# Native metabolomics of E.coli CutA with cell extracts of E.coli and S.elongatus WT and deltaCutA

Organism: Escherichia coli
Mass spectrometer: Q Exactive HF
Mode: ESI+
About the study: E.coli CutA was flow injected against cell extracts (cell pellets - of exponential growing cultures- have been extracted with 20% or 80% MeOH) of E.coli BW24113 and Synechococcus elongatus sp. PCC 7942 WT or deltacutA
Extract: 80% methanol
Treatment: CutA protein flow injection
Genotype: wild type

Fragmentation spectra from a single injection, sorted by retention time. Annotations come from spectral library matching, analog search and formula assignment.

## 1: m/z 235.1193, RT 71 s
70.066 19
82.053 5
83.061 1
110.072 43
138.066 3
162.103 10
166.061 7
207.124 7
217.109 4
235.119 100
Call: Ion formula C11H15N4O2+; adduct and structure open. Class: Carboxylic acids and derivatives. Confidence 1.00.
Peak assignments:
m/z 235.119 precursor
m/z 217.109 C11H13N4O+ (loss of H2O)
m/z 207.124 C10H15N4O+ (loss of CO)
m/z 166.061 C7H8N3O2+ (loss of C4H7N)
m/z 162.103 C9H12N3+ (loss of C2H3NO2)
m/z 138.066 C6H8N3O+ (loss of C5H7NO)
m/z 110.072 C5H8N3+
m/z 70.066 C4H8N+

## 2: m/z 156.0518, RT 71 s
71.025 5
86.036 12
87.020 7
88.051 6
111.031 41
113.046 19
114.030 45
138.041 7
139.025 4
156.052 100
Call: Likely formula C4H5N5O2 ([M+H]+, ion C4H6N5O2+). Confidence 0.99.
Possible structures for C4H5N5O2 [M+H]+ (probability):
2,4-diamino-5-nitroso-1H-pyrimidin-6-one, Nc1nc(N)c(N=O)c(=O)[nH]1: 0.45
Nc1nc(O)nc(NC=O)n1 (in silico): 0.08
4-amino-6-oxo-1H-1,3,5-triazine-2-carboxamide, NC(=O)c1nc(N)nc(=O)[nH]1: 0.04
1-(2,5-dioxoimidazolidin-4-ylidene)guanidine, N=C(N)N=C1NC(=O)NC1=O: 0.03
not listed: 0.40
Peak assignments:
m/z 156.052 precursor
m/z 139.025 C4H3N4O2+ (loss of NH3)
m/z 114.030 C3H4N3O2+ (loss of CH2N2)
m/z 87.020 C2H3N2O2+ (loss of C2H3N3)
m/z 71.025 C2H3N2O+ (loss of C2H3N3O)

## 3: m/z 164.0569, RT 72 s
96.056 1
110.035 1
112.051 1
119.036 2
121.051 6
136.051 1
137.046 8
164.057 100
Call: Pterin, C6H5N5O, [M+H]+, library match (level 2). SMILES Nc1nc(=O)c2nccnc2[nH]1. Belongs to Organoheterocyclic compounds / Pteridines and derivatives.
Peak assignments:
m/z 164.057 precursor
m/z 137.046 C5H5N4O+ (loss of HCN)
m/z 121.051 C5H5N4+ (loss of HNCO)
m/z 119.036 C5H3N4+ (loss of CH3NO)
m/z 110.035 C4H4N3O+ (loss of C2H2N2)
m/z 96.056 C4H6N3+ (loss of C2N2O)

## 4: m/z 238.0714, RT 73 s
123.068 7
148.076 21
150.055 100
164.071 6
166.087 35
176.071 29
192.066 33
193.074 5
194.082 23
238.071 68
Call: Likely formula C11H11NO5 ([M+H]+, ion C11H12NO5+). Confidence 0.85.
Peak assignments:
m/z 238.071 precursor
m/z 194.082 C10H12NO3+ (loss of CO2)
m/z 192.066 C10H10NO3+ (loss of CH2O2)
m/z 176.071 C10H10NO2+ (loss of CH2O3)
m/z 166.087 C9H12NO2+ (loss of C2O3)
m/z 164.071 C9H10NO2+ (loss of C2H2O3)
m/z 150.055 C8H8NO2+ (loss of C3H4O3)
m/z 148.076 C9H10NO+ (loss of C2H2O4)

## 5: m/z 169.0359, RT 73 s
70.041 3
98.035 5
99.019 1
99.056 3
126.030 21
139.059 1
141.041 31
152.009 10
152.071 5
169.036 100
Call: C5H4N4O3, seen as [M+H]+. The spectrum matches Uric acid, O=c1[nH]c(=O)c2[nH]c(=O)[nH]c2[nH]1 (MSI level 2).
Peak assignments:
m/z 169.036 precursor
m/z 141.041 C4H5N4O2+ (loss of CO)
m/z 126.030 C4H4N3O2+ (loss of HNCO)
m/z 98.035 C3H4N3O+ (loss of C2HNO2)

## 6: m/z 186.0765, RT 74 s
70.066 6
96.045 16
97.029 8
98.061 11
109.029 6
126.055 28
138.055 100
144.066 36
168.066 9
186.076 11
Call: Ion formula C8H12NO4+; adduct and structure open. Confidence 1.00.
Peak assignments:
m/z 186.076 precursor
m/z 168.066 C8H10NO3+ (loss of H2O)
m/z 144.066 C6H10NO3+ (loss of C2H2O)
m/z 138.055 C7H8NO2+ (loss of CH4O2)
m/z 126.055 C6H8NO2+ (loss of C2H4O2)
m/z 109.029 C6H5O2+ (loss of C2H7NO2)
m/z 98.061 C5H8NO+ (loss of C3H4O3)
m/z 97.029 C5H5O2+ (loss of C3H7NO2)
m/z 96.045 C5H6NO+ (loss of C3H6O3)
m/z 70.066 C4H8N+

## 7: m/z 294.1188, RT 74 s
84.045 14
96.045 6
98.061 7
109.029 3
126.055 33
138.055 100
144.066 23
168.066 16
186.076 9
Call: Level 2: N-Acetylmuramic Acid | C11H19NO8 | [M+H]+ | C(C)(OC1C(O)C(CO)OC(O)C1NC(C)=O)C(=O)O.
Peak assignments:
m/z 186.076 C8H12NO4+
m/z 168.066 C8H10NO3+
m/z 144.066 C6H10NO3+
m/z 138.055 C7H8NO2+
m/z 126.055 C6H8NO2+
m/z 109.029 C6H5O2+
m/z 98.061 C5H8NO+
m/z 96.045 C5H6NO+
m/z 84.045 C4H6NO+

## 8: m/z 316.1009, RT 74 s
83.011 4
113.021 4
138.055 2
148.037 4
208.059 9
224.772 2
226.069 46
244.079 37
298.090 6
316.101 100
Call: Neutral formula C11H19NO8 ([M+Na]+); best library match N-Acetylmuramic Acid, SMILES OC1OC(CO)C(O)C(OC(C)C(=O)O)C1NC(C)=O. Regioisomers cannot be ruled out by MS2.
Peak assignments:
m/z 316.101 precursor
m/z 298.090 C11H17NNaO7+ (loss of H2O)
m/z 244.079 C8H15NNaO6+ (loss of C3H4O2)
m/z 226.069 C8H13NNaO5+ (loss of C3H6O3)
m/z 208.059 C8H11NNaO4+
m/z 148.037 C6H7NNaO2+
m/z 138.055 C7H8NO2+
m/z 113.021 C3H6NaO3+
m/z 83.011 C2H4NaO2+

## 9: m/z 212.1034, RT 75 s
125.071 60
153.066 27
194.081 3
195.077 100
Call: Likely formula C9H13N3O3 ([M+H]+, ion C9H14N3O3+). Class: Carboxylic acids and derivatives. Confidence 0.96.
Possible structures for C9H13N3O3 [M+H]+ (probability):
NC(=O)CC1NC(=O)C2CCCN2C1=O (in silico): 0.12
not listed: 0.88
Peak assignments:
m/z 195.077 C9H11N2O3+ (loss of NH3)
m/z 153.066 C7H9N2O2+ (loss of C2H5NO)
m/z 125.071 C6H9N2O+ (loss of C3H5NO2)

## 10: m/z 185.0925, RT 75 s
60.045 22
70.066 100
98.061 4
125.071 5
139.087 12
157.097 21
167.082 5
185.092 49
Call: Ion formula C8H13N2O3+; adduct and structure open. Class: Carboxylic acids and derivatives. Confidence 1.00.
Possible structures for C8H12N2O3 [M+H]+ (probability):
O=C1NC(CO)C(=O)N2CCCC12: 0.47
not listed: 0.53
Peak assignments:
m/z 185.092 precursor
m/z 167.082 C8H11N2O2+ (loss of H2O)
m/z 157.097 C7H13N2O2+ (loss of CO)
m/z 139.087 C7H11N2O+ (loss of CH2O2)
m/z 125.071 C6H9N2O+ (loss of C2H4O2)
m/z 98.061 C5H8NO+ (loss of C3H5NO2)
m/z 70.066 C4H8N+
m/z 60.045 C2H6NO+

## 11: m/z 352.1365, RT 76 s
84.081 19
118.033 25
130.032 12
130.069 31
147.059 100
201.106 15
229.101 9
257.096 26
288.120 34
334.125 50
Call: Likely formula C13H25N3O4S2 ([M+H]+, ion C13H26N3O4S2+). Confidence 0.95.
Peak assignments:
m/z 334.125 C13H24N3O3S2+ (loss of H2O)
m/z 288.120 C12H22N3OS2+ (loss of CH2O2 + H2O)
m/z 257.096 C11H17N2O3S+ (loss of C2H9NOS)
m/z 229.101 C10H17N2O2S+
m/z 201.106 C9H17N2OS+
m/z 147.059 C5H11N2OS+
m/z 130.069 C6H12NS+
m/z 130.032 C5H8NOS+
m/z 118.033 C4H8NOS+
m/z 84.081 C5H10N+

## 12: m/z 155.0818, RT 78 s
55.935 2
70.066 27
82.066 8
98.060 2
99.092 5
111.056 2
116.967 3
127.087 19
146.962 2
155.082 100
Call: Ion formula C7H11N2O2+; adduct and structure open. Class: Carboxylic acids and derivatives. May be an in-source fragment. Confidence 1.00.
Peak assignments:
m/z 155.082 precursor
m/z 127.087 C6H11N2O+ (loss of CO)
m/z 111.056 C5H7N2O+ (loss of C2H4O)
m/z 99.092 C5H11N2+ (loss of C2O2)
m/z 98.060 C5H8NO+ (loss of C2H3NO)
m/z 82.066 C5H8N+ (loss of C2H3NO2)
m/z 70.066 C4H8N+ (loss of C3H3NO2)
